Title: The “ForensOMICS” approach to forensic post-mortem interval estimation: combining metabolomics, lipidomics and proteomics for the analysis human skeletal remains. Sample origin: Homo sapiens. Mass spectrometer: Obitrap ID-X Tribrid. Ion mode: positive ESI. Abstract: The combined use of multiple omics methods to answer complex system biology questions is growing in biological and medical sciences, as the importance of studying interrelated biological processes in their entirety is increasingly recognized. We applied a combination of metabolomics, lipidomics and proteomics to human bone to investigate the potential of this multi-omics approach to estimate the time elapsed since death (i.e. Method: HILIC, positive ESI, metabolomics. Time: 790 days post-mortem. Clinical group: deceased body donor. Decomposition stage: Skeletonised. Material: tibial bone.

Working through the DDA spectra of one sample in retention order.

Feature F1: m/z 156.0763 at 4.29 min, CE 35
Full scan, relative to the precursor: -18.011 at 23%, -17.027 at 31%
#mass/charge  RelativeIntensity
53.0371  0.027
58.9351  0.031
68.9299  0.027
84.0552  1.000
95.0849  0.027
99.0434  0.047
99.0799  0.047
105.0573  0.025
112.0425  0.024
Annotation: Fragments: 99.0434 C5H7O2+, 84.0552 C3H6N3+. Ion C6H10N3O2+, likely [M+H]+ of C6H9N3O2; structure open. Confidence 0.94.

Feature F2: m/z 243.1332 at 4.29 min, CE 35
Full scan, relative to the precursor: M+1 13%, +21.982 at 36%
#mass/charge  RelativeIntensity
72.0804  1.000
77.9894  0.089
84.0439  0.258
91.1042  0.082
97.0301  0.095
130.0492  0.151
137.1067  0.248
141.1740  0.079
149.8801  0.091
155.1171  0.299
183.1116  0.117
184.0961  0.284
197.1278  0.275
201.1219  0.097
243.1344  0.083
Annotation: Fragment formulas: 197.1278 C10H17N2O2+, 184.0961 C9H14NO3+, 155.1171 C8H15N2O+, 72.0804 C4H10N+. Ion C11H19N2O4+, likely [M+H]+ of C11H18N2O4; structure open. Class: Carboxylic acids and derivatives. Confidence 0.72.
Ranked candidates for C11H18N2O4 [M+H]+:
  CC(=O)NC(CCC(=O)N1CCCC1)C(=O)O (in silico) 15%
  not listed 85%

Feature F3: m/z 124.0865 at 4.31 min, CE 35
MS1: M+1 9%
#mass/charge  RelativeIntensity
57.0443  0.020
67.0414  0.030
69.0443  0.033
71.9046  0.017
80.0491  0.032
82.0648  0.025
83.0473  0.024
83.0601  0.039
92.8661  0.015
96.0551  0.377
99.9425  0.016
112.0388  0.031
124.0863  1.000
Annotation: Ion formula C6H10N3+; adduct and structure open. Confidence 1.00.

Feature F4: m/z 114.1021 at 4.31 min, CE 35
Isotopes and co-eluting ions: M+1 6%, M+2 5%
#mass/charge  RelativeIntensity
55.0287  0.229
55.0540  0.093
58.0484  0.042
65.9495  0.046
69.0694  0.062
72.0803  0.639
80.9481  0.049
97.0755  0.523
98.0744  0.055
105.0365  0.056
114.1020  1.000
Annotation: Fragment formulas: 97.0755 C5H9N2+, 72.0803 C4H10N+, 55.0540 C4H7+, 55.0287 C2H3N2+. Ion C5H12N3+, likely [M+H]+ of C5H11N3; structure open. Confidence 0.94.
Ranked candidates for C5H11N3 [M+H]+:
  2-but-3-enylguanidine, C=CCCN=C(N)N 5%
  pyrrolidine-1-carboximidamide, N=C(N)N1CCCC1 5%
  4,5,6,7-tetrahydro-1H-1,3-diazepin-2-amine, NC1=NCCCCN1 3%
  not listed 87%

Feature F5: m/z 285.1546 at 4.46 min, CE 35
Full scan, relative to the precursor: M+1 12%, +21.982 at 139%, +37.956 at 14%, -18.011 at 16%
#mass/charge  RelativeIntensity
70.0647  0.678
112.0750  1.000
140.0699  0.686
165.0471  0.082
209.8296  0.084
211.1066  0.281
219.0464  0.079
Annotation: Peaks explained: 211.1066 C10H15N2O3+, 140.0699 C7H10NO2+, 112.0750 C6H10NO+, 70.0647 C4H8N+. Ion C12H21N4O4+, likely [M+H]+ of C12H20N4O4; structure open. Confidence 1.00.
Ranked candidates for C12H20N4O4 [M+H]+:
  CC(=O)N1CCCC1C(=O)NC(C)C(=O)NCC(N)=O (in silico) 23%
  not listed 77%
